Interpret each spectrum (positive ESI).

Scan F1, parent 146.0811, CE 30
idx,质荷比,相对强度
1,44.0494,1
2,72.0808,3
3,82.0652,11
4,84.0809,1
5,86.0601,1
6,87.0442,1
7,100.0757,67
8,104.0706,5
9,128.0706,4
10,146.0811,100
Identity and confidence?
Composition C6H12NO3+; not identified further. Class: Carboxylic acids and derivatives. Estimated probability 1.00.
Peaks:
  m/z 146.0811 precursor
  m/z 128.0706 C6H10NO2+ loss of H2O
  m/z 104.0706 C4H10NO2+ loss of C2H2O
  m/z 100.0757 C5H10NO+ loss of CH2O2
  m/z 82.0652 C5H8N+ loss of CH2O2 + H2O

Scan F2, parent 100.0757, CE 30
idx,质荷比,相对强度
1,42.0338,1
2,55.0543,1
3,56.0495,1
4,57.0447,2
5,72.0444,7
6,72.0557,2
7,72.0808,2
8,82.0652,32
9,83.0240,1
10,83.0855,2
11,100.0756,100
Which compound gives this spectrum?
Ion C5H10NO+, likely [M+H]+ of C5H9NO; structure open. Estimated probability 0.95.
Peaks:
  m/z 100.0756 precursor
  m/z 82.0652 C5H8N+ loss of H2O
  m/z 72.0808 C4H10N+ loss of CO
  m/z 72.0444 C3H6NO+ loss of C2H4

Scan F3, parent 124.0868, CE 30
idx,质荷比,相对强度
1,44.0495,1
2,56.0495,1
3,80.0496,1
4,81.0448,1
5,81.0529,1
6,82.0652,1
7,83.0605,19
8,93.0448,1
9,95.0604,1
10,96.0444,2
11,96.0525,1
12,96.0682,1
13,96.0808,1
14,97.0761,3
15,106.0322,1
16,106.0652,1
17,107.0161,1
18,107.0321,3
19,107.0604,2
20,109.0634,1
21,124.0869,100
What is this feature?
Composition C6H10N3+; not identified further. Estimated probability 1.00.
Peaks:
  m/z 124.0869 precursor
  m/z 107.0604 C6H7N2+ loss of NH3
  m/z 97.0761 C5H9N2+ loss of HCN
  m/z 95.0604 C5H7N2+ loss of CH3N
  m/z 83.0605 C4H7N2+ loss of C2H3N
  m/z 80.0496 C5H6N+ loss of CH4N2
  m/z 56.0495 C3H6N+ loss of C3H4N2
  m/z 44.0495 C2H6N+ loss of C4H4N2

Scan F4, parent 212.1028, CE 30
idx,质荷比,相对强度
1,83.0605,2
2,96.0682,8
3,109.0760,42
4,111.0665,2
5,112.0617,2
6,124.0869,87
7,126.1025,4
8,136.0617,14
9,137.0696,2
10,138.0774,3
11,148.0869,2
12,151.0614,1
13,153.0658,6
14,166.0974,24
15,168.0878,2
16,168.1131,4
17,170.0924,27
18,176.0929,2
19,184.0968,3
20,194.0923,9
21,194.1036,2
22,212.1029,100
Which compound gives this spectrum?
C9H13N3O3, [M+H]+: N-Acetyl-3-methylhistidine or an isomer (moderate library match). CC(=O)NC(Cc1cncn1C)C(=O)O. Class: Organic acids and derivatives / Carboxylic acids and derivatives. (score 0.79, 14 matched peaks).
Peaks:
  m/z 212.1029 precursor
  m/z 194.0923 C9H12N3O2+ loss of H2O
  m/z 170.0924 C7H12N3O2+ loss of C2H2O
  m/z 168.1131 C8H14N3O+ loss of CO2
  m/z 166.0974 C8H12N3O+ loss of CH2O2
  m/z 153.0658 C7H9N2O2+ loss of C2H5NO
  m/z 148.0869 C8H10N3+ loss of CH2O2 + H2O
  m/z 126.1025 C6H12N3+ loss of C3H2O3
  m/z 124.0869 C6H10N3+ loss of C3H4O3
  m/z 109.0760 C6H9N2+ loss of C3H5NO3
  m/z 83.0605 C4H7N2+ loss of C5H7NO3

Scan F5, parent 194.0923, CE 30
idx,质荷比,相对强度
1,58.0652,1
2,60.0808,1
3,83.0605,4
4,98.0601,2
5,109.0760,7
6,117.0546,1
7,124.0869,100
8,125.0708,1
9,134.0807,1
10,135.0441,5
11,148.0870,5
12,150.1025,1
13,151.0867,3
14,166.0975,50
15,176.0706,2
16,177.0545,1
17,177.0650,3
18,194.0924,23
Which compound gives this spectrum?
Composition C9H12N3O2+; not identified further. Class: Carboxylic acids and derivatives. Estimated probability 1.00.
Peaks:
  m/z 194.0924 precursor
  m/z 166.0975 C8H12N3O+ loss of CO
  m/z 148.0870 C8H10N3+ loss of CH2O2
  m/z 135.0441 C8H7O2+ loss of CH5N3
  m/z 124.0869 C6H10N3+ loss of C3H2O2
  m/z 109.0760 C6H9N2+ loss of C3H3NO2

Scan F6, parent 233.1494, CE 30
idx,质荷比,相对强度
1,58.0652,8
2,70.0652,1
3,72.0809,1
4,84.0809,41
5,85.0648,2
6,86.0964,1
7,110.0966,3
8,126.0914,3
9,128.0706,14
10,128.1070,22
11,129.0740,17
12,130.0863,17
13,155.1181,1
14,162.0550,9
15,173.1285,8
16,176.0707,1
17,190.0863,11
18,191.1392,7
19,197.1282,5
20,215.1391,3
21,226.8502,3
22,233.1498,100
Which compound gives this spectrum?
Ion C10H21N2O4+, likely [M+H]+ of C10H20N2O4; structure open. Class: Carboxylic acids and derivatives. Estimated probability 0.96.
Chance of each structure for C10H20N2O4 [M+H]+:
  CC(=O)NC(CCCCNCCO)C(=O)O (in silico): 14%
  other: 86%
Peaks:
  m/z 233.1498 precursor
  m/z 215.1391 C10H19N2O3+ loss of H2O
  m/z 197.1282 C10H17N2O2+ loss of 2 H2O
  m/z 191.1392 C8H19N2O3+ loss of C2H2O
  m/z 173.1285 C8H17N2O2+ loss of C2H4O2
  m/z 130.0863 C6H12NO2+ loss of C4H9NO2
  m/z 128.1070 C7H14NO+ loss of C3H7NO3
  m/z 128.0706 C6H10NO2+ loss of C4H11NO2
  m/z 126.0914 C7H12NO+ loss of C3H9NO3
  m/z 110.0966 C7H12N+ loss of C3H9NO4
  m/z 85.0648 C5H9O+ loss of C5H12N2O3
  m/z 84.0809 C5H10N+ loss of C5H11NO4
  m/z 58.0652 C3H8N+ loss of C7H13NO4

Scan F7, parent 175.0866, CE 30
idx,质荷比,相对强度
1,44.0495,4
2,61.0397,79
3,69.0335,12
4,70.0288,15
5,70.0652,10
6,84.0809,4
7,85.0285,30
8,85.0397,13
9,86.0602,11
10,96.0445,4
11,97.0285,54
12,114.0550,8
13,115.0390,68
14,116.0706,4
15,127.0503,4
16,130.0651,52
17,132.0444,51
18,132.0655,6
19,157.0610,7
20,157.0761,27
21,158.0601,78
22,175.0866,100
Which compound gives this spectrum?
Composition C10H11N2O+; not identified further. Possibly formed in the source. Estimated probability 0.96.
Peaks:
  m/z 175.0866 precursor
  m/z 158.0601 C10H8NO+ loss of NH3
  m/z 157.0761 C10H9N2+ loss of H2O
  m/z 132.0444 C8H6NO+ loss of C2H5N
  m/z 130.0651 C9H8N+ loss of CH3NO
  m/z 96.0445 C5H6NO+ loss of C5H5N
  m/z 86.0602 C4H8NO+ loss of C6H3N
  m/z 85.0397 C3H5N2O+ loss of C7H6
  m/z 70.0652 C4H8N+ loss of C6H3NO
  m/z 70.0288 C3H4NO+ loss of C7H7N
  m/z 69.0335 C4H5O+ loss of C6H6N2
  m/z 44.0495 C2H6N+ loss of C8H5NO

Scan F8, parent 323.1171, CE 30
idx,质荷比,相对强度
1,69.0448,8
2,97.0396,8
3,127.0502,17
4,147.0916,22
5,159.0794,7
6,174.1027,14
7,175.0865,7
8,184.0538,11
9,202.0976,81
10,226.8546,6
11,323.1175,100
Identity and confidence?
Ion formula probably C14H19N4O3S+. Estimated probability 0.66.
Peaks:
  m/z 323.1175 precursor
  m/z 202.0976 C11H12N3O+ loss of C3H7NO2S
  m/z 184.0538 C7H10N3OS+ loss of C7H9NO2
  m/z 175.0865 C10H11N2O+ loss of C4H8N2O2S
  m/z 174.1027 C10H12N3+ loss of C4H7NO3S
  m/z 147.0916 C9H11N2+ loss of C5H8N2O3S
  m/z 127.0502 C5H7N2O2+ loss of C9H12N2OS
  m/z 97.0396 C4H5N2O+
  m/z 69.0448 C3H5N2+

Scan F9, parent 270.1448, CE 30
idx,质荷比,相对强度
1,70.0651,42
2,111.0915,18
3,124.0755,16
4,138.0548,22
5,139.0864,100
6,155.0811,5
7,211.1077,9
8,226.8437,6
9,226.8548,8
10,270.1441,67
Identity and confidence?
Ion formula probably C12H20N3O4+. Estimated probability 0.52.
Peaks:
  m/z 270.1441 precursor
  m/z 211.1077 C10H15N2O3+ loss of C2H5NO
  m/z 155.0811 C7H11N2O2+ loss of C5H9NO2
  m/z 139.0864 C7H11N2O+ loss of C5H9NO3
  m/z 138.0548 C7H8NO2+ loss of C5H12N2O2
  m/z 124.0755 C7H10NO+ loss of C5H10N2O3
  m/z 111.0915 C6H11N2+ loss of C6H9NO4
  m/z 70.0651 C4H8N+

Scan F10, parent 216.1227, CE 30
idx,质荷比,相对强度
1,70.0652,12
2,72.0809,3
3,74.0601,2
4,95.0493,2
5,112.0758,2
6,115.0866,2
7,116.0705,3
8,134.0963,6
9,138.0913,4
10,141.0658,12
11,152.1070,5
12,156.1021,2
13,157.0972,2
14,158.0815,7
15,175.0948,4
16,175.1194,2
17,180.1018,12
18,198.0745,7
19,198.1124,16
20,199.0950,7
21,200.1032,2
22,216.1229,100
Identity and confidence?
Composition C10H18NO4+; not identified further. Estimated probability 0.99.
Peaks:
  m/z 216.1229 precursor
  m/z 198.1124 C10H16NO3+ loss of H2O
  m/z 180.1018 C10H14NO2+ loss of 2 H2O
  m/z 158.0815 C7H12NO3+ loss of C3H6O
  m/z 156.1021 C8H14NO2+ loss of C2H4O2
  m/z 152.1070 C9H14NO+ loss of CH2O2 + H2O
  m/z 138.0913 C8H12NO+ loss of C2H6O3
  m/z 134.0963 C9H12N+ loss of CH6O4
  m/z 116.0705 C5H10NO2+ loss of C5H8O2
  m/z 112.0758 C6H10NO+ loss of C4H8O3
  m/z 95.0493 C6H7O+ loss of C4H11NO3
  m/z 74.0601 C3H8NO+ loss of C7H10O3
  m/z 72.0809 C4H10N+ loss of C6H8O4
  m/z 70.0652 C4H8N+ loss of C6H10O4

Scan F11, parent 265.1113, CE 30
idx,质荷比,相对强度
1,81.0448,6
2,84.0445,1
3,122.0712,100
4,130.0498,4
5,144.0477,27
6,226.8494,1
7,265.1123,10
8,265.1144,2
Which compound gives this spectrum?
Composition C12H17N4OS+; not identified further. Class: Diazines. Estimated probability 1.00.
Peaks:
  m/z 265.1144 precursor
  m/z 265.1123 precursor
  m/z 144.0477 C6H10NOS+ loss of C6H7N3
  m/z 122.0712 C6H8N3+ loss of C6H9NOS
  m/z 81.0448 C4H5N2+ loss of C8H12N2OS

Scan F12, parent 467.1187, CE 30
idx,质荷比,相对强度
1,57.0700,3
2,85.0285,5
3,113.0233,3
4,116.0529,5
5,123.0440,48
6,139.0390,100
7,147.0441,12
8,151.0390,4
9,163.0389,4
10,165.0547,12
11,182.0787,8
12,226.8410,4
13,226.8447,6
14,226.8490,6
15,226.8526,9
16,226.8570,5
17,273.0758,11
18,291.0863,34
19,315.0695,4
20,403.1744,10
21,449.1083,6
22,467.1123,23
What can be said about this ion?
Composition C21H23O12+; not identified further. Class: Flavonoids. Estimated probability 1.00.
Peaks:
  m/z 449.1083 C21H21O11+ loss of H2O
  m/z 291.0863 C15H15O6+ loss of C6H8O6
  m/z 273.0758 C15H13O5+ loss of C6H10O7
  m/z 165.0547 C9H9O3+
  m/z 163.0389 C9H7O3+
  m/z 147.0441 C9H7O2+
  m/z 139.0390 C7H7O3+
  m/z 123.0440 C7H7O2+
  m/z 85.0285 C4H5O2+

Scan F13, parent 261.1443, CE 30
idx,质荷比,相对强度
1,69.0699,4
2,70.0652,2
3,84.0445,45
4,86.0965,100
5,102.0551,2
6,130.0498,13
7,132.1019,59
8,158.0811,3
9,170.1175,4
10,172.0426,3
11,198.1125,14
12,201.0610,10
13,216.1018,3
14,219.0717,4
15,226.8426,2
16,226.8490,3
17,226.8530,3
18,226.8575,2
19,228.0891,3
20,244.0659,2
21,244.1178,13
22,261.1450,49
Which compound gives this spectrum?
Level 2: gamma-Glutamylleucine | C11H20N2O5 | [M+H]+ | NC(CCC(=O)NC(CC(C)C)C(=O)O)C(=O)O Regioisomers cannot be ruled out by MS2. Class: Carboxylic acids and derivatives. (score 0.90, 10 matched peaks).
Peaks:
  m/z 261.1450 precursor
  m/z 244.1178 C11H18NO5+ loss of NH3
  m/z 198.1125 C10H16NO3+ loss of CH5NO2
  m/z 170.1175 C9H16NO2+ loss of C2H5NO3
  m/z 132.1019 C6H14NO2+ loss of C5H7NO3
  m/z 130.0498 C5H8NO3+ loss of C6H13NO2
  m/z 102.0551 C4H8NO2+ loss of C7H13NO3
  m/z 86.0965 C5H12N+ loss of C6H9NO5
  m/z 84.0445 C4H6NO+ loss of C7H15NO4

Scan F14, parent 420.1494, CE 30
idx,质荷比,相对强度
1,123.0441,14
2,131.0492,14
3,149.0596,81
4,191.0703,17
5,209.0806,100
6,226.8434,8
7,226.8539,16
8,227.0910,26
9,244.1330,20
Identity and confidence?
Ion C17H26NO11+, likely [M+NH4]+ of C17H22O11; structure open. Estimated probability 0.91.
Chance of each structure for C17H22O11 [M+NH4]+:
  O=C(CCC(O)Cc1ccc(O)c(O)c1)OC1OC(C(=O)O)C(O)C(O)C1O: 18%
  O=C(CCC(O)Cc1cc(O)cc(O)c1)OC1OC(C(=O)O)C(O)C(O)C1O: 4%
  other: 78%
Peaks:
  m/z 244.1330 C15H18NO2+ loss of C2H8O9
  m/z 227.0910 C11H15O5+ loss of C6H11NO6
  m/z 209.0806 C11H13O4+
  m/z 191.0703 C11H11O3+
  m/z 149.0596 C9H9O2+
  m/z 131.0492 C9H7O+
  m/z 123.0441 C7H7O2+

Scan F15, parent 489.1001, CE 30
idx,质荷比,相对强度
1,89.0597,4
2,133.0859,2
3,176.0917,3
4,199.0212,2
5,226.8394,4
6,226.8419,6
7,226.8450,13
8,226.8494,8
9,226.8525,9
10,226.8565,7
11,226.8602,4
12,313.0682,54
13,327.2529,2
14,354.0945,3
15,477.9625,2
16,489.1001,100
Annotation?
Ion C21H22NaO12+, likely [M+Na]+ of C21H22O12; structure open. Estimated probability 0.93.
Peaks:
  m/z 489.1001 precursor
  m/z 313.0682 C15H14NaO6+ loss of C6H8O6
  m/z 199.0212 C6H8NaO6+
  m/z 89.0597 C4H9O2+

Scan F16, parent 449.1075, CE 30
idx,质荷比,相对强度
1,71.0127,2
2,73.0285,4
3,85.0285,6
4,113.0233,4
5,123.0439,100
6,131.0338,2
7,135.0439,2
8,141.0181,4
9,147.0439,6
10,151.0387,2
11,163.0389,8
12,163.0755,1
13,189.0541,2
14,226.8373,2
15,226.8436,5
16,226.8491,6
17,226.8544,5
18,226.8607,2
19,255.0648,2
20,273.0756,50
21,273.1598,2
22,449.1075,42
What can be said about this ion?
Composition C21H21O11+; not identified further. Estimated probability 0.99.
Peaks:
  m/z 449.1075 precursor
  m/z 273.0756 C15H13O5+ loss of C6H8O6
  m/z 163.0389 C9H7O3+
  m/z 147.0439 C9H7O2+
  m/z 123.0439 C7H7O2+
  m/z 85.0285 C4H5O2+

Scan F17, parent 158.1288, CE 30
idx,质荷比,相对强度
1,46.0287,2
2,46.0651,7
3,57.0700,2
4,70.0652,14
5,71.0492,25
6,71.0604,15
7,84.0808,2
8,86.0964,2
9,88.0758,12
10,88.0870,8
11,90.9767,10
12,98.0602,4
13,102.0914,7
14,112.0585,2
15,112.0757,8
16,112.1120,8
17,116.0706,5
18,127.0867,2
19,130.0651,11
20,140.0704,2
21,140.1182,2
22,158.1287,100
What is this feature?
Composition C7H16N3O+; not identified further. Possibly formed in the source. Estimated probability 0.99.
Peaks:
  m/z 158.1287 precursor
  m/z 140.1182 C7H14N3+ loss of H2O
  m/z 127.0867 C6H11N2O+ loss of CH5N
  m/z 112.0757 C6H10NO+ loss of CH6N2
  m/z 102.0914 C5H12NO+ loss of C2H4N2
  m/z 98.0602 C5H8NO+ loss of C2H8N2
  m/z 88.0870 C3H10N3+ loss of C4H6O
  m/z 88.0758 C4H10NO+ loss of C3H6N2
  m/z 86.0964 C5H12N+ loss of C2H4N2O
  m/z 84.0808 C5H10N+ loss of C2H6N2O
  m/z 71.0604 C3H7N2+ loss of C4H9NO
  m/z 71.0492 C4H7O+ loss of C3H9N3
  m/z 70.0652 C4H8N+ loss of C3H8N2O
  m/z 57.0700 C4H9+ loss of C3H7N3O
  m/z 46.0651 C2H8N+ loss of C5H8N2O
  m/z 46.0287 CH4NO+ loss of C6H12N2

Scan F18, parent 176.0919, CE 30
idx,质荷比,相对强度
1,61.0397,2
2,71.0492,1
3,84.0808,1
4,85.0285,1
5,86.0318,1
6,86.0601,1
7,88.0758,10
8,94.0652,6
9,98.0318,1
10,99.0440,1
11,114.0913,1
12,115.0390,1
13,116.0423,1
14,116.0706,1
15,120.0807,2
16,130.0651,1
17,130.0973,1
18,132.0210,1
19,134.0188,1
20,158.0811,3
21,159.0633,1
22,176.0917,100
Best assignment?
Ion C7H14NO4+, likely [M+H]+ of C7H13NO4; structure open. Estimated probability 0.92.
Peaks:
  m/z 176.0917 precursor
  m/z 158.0811 C7H12NO3+ loss of H2O
  m/z 116.0706 C5H10NO2+ loss of C2H4O2
  m/z 115.0390 C5H7O3+ loss of C2H7NO
  m/z 114.0913 C6H12NO+ loss of CH2O3
  m/z 99.0440 C5H7O2+ loss of C2H7NO2
  m/z 94.0652 C6H8N+ loss of CH6O4
  m/z 88.0758 C4H10NO+ loss of C3H4O3
  m/z 86.0601 C4H8NO+ loss of C3H6O3
  m/z 85.0285 C4H5O2+ loss of C3H9NO2
  m/z 84.0808 C5H10N+ loss of C2H4O4
  m/z 71.0492 C4H7O+ loss of C3H7NO3

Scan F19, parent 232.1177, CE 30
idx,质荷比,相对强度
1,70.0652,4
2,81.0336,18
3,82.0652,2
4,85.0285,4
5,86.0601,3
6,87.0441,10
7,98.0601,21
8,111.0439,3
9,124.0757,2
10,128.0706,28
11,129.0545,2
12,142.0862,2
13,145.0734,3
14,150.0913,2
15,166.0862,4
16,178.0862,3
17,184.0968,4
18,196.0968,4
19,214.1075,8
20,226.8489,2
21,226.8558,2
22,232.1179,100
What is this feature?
Composition C10H18NO5+; not identified further. Estimated probability 0.98.
Peaks:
  m/z 232.1179 precursor
  m/z 214.1075 C10H16NO4+ loss of H2O
  m/z 196.0968 C10H14NO3+ loss of 2 H2O
  m/z 184.0968 C9H14NO3+ loss of CH4O2
  m/z 178.0862 C10H12NO2+ loss of 3 H2O
  m/z 166.0862 C9H12NO2+ loss of CH6O3
  m/z 150.0913 C9H12NO+ loss of CH6O4
  m/z 142.0862 C7H12NO2+ loss of C3H6O3
  m/z 129.0545 C6H9O3+ loss of C4H9NO2
  m/z 128.0706 C6H10NO2+ loss of C4H8O3
  m/z 124.0757 C7H10NO+ loss of C3H8O4
  m/z 111.0439 C6H7O2+ loss of C4H11NO3
  m/z 98.0601 C5H8NO+ loss of C5H10O4
  m/z 87.0441 C4H7O2+ loss of C6H11NO3
  m/z 86.0601 C4H8NO+ loss of C6H10O4
  m/z 85.0285 C4H5O2+ loss of C6H13NO3
  m/z 82.0652 C5H8N+ loss of C5H10O5
  m/z 81.0336 C5H5O+ loss of C5H13NO4
  m/z 70.0652 C4H8N+ loss of C6H10O5

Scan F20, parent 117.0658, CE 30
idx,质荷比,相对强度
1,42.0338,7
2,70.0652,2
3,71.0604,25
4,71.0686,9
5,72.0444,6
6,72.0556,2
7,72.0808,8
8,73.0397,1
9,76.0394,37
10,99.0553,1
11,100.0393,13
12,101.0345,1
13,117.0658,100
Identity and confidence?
Composition C4H9N2O2+; not identified further. Class: Carboxylic acids and derivatives. Estimated probability 1.00.
Peaks:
  m/z 117.0658 precursor
  m/z 100.0393 C4H6NO2+ loss of NH3
  m/z 76.0394 C2H6NO2+ loss of C2H3N
  m/z 72.0444 C3H6NO+ loss of CH3NO
  m/z 71.0604 C3H7N2+ loss of CH2O2
  m/z 42.0338 C2H4N+ loss of C2H5NO2

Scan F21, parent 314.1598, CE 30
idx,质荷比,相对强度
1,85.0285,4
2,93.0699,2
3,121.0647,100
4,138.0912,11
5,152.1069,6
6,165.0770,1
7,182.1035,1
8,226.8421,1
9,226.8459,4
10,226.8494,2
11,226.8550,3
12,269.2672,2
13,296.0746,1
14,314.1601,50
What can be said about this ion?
Ion C15H24NO6+, likely [M+H]+ of C15H23NO6; structure open. Estimated probability 0.96.
Chance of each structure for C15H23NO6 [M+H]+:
  CNCCc1ccc(OC2OC(CO)C(O)C(O)C2O)cc1 (in silico): 23%
  other: 77%
Peaks:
  m/z 314.1601 precursor
  m/z 152.1069 C9H14NO+ loss of C6H10O5
  m/z 138.0912 C8H12NO+ loss of C7H12O5
  m/z 121.0647 C8H9O+ loss of C7H15NO5

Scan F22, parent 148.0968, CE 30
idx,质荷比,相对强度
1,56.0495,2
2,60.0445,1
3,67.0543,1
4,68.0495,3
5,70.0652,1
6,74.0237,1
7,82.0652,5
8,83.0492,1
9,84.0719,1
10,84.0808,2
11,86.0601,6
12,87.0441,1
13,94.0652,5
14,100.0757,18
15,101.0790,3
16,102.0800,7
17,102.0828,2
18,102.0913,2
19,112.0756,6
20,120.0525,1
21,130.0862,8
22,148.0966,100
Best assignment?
Composition C6H14NO3+; not identified further. Class: Piperidines. Estimated probability 1.00.
Peaks:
  m/z 148.0966 precursor
  m/z 130.0862 C6H12NO2+ loss of H2O
  m/z 112.0756 C6H10NO+ loss of 2 H2O
  m/z 102.0913 C5H12NO+ loss of CH2O2
  m/z 100.0757 C5H10NO+ loss of CH4O2
  m/z 94.0652 C6H8N+ loss of 3 H2O
  m/z 86.0601 C4H8NO+ loss of C2H6O2
  m/z 84.0808 C5H10N+ loss of CH2O2 + H2O
  m/z 82.0652 C5H8N+ loss of CH6O3
  m/z 74.0237 C2H4NO2+ loss of C4H10O
  m/z 70.0652 C4H8N+ loss of C2H6O3
  m/z 68.0495 C4H6N+ loss of C2H8O3
  m/z 67.0543 C5H7+ loss of CH7NO3
  m/z 56.0495 C3H6N+ loss of C3H8O3

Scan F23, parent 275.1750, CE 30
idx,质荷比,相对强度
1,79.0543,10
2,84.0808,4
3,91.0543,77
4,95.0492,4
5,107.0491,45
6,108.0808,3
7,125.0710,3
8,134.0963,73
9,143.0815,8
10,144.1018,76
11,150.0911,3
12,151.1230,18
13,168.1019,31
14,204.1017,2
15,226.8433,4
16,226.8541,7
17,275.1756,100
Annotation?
Composition C16H23N2O2+; not identified further. Estimated probability 0.99.
Peaks:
  m/z 275.1756 precursor
  m/z 168.1019 C9H14NO2+ loss of C7H9N
  m/z 151.1230 C9H15N2+ loss of C7H8O2
  m/z 144.1018 C7H14NO2+ loss of C9H9N
  m/z 143.0815 C6H11N2O2+ loss of C10H12
  m/z 134.0963 C9H12N+ loss of C7H11NO2
  m/z 125.0710 C6H9N2O+ loss of C10H14O
  m/z 107.0491 C7H7O+ loss of C9H16N2O
  m/z 95.0492 C6H7O+ loss of C10H16N2O
  m/z 91.0543 C7H7+ loss of C9H16N2O2
  m/z 84.0808 C5H10N+ loss of C11H13NO2
  m/z 79.0543 C6H7+ loss of C10H16N2O2

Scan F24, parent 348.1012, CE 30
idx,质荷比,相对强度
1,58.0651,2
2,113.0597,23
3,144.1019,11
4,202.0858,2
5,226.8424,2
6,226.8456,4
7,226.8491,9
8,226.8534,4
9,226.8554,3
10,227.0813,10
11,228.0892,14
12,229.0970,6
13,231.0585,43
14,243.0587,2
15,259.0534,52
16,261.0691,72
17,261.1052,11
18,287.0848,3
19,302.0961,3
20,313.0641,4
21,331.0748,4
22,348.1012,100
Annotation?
Ion formula probably C16H18N3O4S+. Estimated probability 0.51.
Peaks:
  m/z 348.1012 precursor
  m/z 331.0748 C16H15N2O4S+ loss of NH3
  m/z 313.0641 C16H13N2O3S+ loss of H2O + NH3
  m/z 302.0961 C15H16N3O2S+ loss of CH2O2
  m/z 287.0848 C15H15N2O2S+ loss of CH3NO2
  m/z 261.1052 C14H17N2OS+ loss of C2HNO3
  m/z 261.0691 C13H13N2O2S+ loss of C3H5NO2
  m/z 259.0534 C13H11N2O2S+ loss of C3H7NO2
  m/z 231.0585 C12H11N2OS+ loss of C4H7NO3
  m/z 229.0970 C13H13N2O2+ loss of C3H5NO2S
  m/z 228.0892 C13H12N2O2+•
  m/z 227.0813 C13H11N2O2+ loss of C3H7NO2S
  m/z 113.0597 C6H9O2+

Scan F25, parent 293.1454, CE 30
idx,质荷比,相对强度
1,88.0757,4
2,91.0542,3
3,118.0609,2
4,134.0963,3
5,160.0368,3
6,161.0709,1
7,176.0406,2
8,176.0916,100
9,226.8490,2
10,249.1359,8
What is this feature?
Level 4: C10H20N4O6 | [M+H]+.
Peaks:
  m/z 176.0916 C7H14NO4+ loss of C3H7N3O2
